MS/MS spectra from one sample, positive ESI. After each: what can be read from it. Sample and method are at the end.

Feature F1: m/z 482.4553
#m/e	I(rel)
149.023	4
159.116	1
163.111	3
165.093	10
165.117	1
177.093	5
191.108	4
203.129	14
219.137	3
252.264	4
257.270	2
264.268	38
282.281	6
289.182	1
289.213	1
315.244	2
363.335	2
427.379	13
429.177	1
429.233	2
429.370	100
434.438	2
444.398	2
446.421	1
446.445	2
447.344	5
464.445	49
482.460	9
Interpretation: Fragments: 464.445 C30H58NO2+, 264.268 C18H34N+. ceramide; Cer 18:1;O2/12:0; C30H59NO3; [M+H]+. Double-bond positions are not determined. Retention 327 s.

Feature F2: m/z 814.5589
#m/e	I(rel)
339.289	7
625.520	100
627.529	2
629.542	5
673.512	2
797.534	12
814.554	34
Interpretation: Assigned ions: 797.534 C44H78O10P+, 339.289 C21H39O3+. Lipid: PG 38:5 (C44H77O10P, [M+NH4]+). Only the total of carbons and double bonds is known. Retention 332 s.

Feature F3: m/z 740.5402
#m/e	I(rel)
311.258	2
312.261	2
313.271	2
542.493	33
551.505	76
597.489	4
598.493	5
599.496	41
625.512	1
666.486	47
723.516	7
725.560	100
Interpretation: Fragments: 723.516 C38H76O10P+, 551.505 C35H67O4+, 542.493 C36H64NO2+. The ion is best explained as C38H79NO10P+. Retention 345 s.

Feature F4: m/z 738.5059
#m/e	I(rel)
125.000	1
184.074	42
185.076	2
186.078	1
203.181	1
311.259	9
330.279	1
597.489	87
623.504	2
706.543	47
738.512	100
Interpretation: Assigned ions: 311.259 C19H35O3+, 184.074 C5H15NO4P+. Ion formula C41H73NO8P+; adduct and structure open. Class: Glycerophospholipids. (p = 0.99). Retention 347 s.

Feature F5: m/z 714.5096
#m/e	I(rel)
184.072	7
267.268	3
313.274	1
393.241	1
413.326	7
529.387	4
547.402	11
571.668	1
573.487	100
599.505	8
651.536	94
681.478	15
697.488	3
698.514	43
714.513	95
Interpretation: Assigned ions: 573.487 C37H65O4+, 413.326 C24H45O5+. Formula only (level 4): ion C39H73NO8P+; adduct uncertain. Retention 350 s.

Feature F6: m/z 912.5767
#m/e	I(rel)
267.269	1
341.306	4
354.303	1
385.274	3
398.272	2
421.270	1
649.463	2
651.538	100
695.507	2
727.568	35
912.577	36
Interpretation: PS 46:10, C52H82NO10P, [M+H]+; phosphatidylserine by its class-specific fragments. Only the total of carbons and double bonds is known. Retention 351 s.

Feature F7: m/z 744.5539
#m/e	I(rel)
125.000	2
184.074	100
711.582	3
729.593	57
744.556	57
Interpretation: C41H79NO8P+; most likely C41H78NO8P as [M+H]+. No structure assigned. (p = 0.96). Retention 352 s.

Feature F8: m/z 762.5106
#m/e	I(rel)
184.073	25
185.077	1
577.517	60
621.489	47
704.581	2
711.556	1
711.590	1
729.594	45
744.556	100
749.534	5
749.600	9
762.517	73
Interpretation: Assigned ions: 577.517 C37H69O4+, 184.073 C5H15NO4P+. Level 4: C43H73NO8P+. Retention 353 s.

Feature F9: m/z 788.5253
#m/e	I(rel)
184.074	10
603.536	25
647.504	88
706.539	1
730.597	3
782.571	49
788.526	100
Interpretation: Main product ions: 603.536 C39H71O4+, 184.074 C5H15NO4P+. Ion formula C45H75NO8P+; adduct and structure open. (p = 0.97). Retention 353 s.

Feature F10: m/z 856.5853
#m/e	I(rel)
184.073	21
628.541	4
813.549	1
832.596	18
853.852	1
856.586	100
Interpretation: Main product ions: 628.541 C37H75NO4P+, 184.073 C5H15NO4P+. Lipid: PC 42:9 (C50H82NO8P, [M+H]+). Retention 355 s.

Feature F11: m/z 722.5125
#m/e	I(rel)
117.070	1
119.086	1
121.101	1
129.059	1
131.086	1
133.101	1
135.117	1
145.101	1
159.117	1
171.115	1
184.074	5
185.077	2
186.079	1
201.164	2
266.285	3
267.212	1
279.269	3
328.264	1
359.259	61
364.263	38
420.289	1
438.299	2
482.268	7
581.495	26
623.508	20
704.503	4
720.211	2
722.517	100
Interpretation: Ion formula C41H73NO7P+; adduct and structure open. (p = 1.00). Retention 372 s.

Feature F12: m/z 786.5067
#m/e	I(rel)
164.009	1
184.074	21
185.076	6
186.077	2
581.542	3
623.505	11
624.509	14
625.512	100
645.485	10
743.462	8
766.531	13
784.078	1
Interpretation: Ion formula C43H74NNaO8P+; adduct and structure open. This ion alone may not settle the call. (p = 0.96). Retention 373 s.

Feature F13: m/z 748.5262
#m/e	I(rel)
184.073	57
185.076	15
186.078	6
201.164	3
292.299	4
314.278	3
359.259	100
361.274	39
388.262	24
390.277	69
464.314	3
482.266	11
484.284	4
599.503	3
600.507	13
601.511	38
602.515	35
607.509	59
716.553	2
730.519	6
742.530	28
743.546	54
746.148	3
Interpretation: Fragment formulas: 602.515 C38H68NO4+, 482.266 C25H41NO6P+, 388.262 C20H39NO4P+, 361.274 C23H37O3+, 359.259 C23H35O3+, 184.073 C5H15NO4P+. Ion formula C43H75NO7P+; adduct and structure open. (p = 1.00). Retention 378 s.

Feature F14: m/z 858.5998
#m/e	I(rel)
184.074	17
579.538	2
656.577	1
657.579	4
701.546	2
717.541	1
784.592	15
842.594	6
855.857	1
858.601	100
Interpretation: Main product ions: 657.579 C43H77O4+, 184.074 C5H15NO4P+. PC 42:8, C50H84NO8P, [M+H]+; phosphatidylcholine by its class-specific fragments. Retention 378 s.

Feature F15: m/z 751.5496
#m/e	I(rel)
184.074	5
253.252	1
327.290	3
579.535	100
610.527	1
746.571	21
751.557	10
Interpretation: C40H80O10P+; most likely C40H79O10P as [M+H]+. No structure assigned. Class: Glycerophospholipids. (p = 1.00). Retention 380 s.

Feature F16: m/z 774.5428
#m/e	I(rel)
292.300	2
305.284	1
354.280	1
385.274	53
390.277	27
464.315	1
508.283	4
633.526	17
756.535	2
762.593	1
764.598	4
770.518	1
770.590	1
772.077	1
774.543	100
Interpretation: Assigned ions: 756.535 C45H75NO6P+, 508.283 C27H43NO6P+, 385.274 C25H37O3+. Ion formula C45H77NO7P+; adduct and structure open. Class: Glycerophospholipids. (p = 1.00). Retention 393 s.

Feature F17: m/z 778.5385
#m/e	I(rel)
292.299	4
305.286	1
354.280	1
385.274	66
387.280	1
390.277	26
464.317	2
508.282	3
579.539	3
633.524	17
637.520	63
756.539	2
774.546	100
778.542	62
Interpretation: PE 39:6, C44H76NO8P, [M+H]+; phosphatidylethanolamine by its class-specific fragments. Only the total of carbons and double bonds is known. Retention 394 s.

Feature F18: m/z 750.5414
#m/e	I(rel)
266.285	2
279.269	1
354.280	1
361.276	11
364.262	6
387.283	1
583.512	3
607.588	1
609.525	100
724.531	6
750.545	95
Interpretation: Main product ions: 724.531 C41H75NO7P+, 361.276 C23H37O3+. Ion formula C43H77NO7P+; adduct and structure open. (p = 1.00). Retention 395 s.

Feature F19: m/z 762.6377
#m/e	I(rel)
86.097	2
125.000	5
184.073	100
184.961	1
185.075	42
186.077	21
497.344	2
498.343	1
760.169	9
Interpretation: Assigned ions: 184.073 C5H15NO4P+, 125.000 C2H6O4P+. Lipid: PC O-35:0 (C43H88NO7P, [M+H]+). Only the total of carbons and double bonds is known. Retention 396 s.

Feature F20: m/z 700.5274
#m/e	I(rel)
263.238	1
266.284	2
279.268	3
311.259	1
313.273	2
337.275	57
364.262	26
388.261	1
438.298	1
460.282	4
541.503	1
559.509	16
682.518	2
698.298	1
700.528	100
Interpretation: Main product ions: 559.509 C37H67O3+, 460.282 C23H43NO6P+, 337.275 C21H37O3+, 279.268 C19H35O+. Ion formula C39H75NO7P+; adduct and structure open. Class: Glycerophospholipids. (p = 1.00). Retention 398 s.

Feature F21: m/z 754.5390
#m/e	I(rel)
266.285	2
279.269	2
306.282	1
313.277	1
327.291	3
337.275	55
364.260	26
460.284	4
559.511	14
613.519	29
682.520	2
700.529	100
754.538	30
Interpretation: Fragments: 700.529 C39H75NO7P+, 613.519 C40H69O4+, 364.260 C18H39NO4P+, 337.275 C21H37O3+. C42H77NO8P+; most likely C42H76NO8P as [M+H]+. No structure assigned. Class: Glycerophospholipids. (p = 0.96). Retention 398 s.

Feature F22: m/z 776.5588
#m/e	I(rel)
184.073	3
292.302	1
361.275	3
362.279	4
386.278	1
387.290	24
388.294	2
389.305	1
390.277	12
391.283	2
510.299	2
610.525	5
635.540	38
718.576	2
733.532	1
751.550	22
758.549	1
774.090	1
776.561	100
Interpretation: Peaks explained: 390.277 C20H41NO4P+, 387.290 C25H39O3+. Ion formula C45H79NO7P+; adduct and structure open. (p = 0.99). Retention 404 s.

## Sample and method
Sample origin: Mus musculus
Run details: genotype: wild type; time: 1 year old; material: retinal tissue
Data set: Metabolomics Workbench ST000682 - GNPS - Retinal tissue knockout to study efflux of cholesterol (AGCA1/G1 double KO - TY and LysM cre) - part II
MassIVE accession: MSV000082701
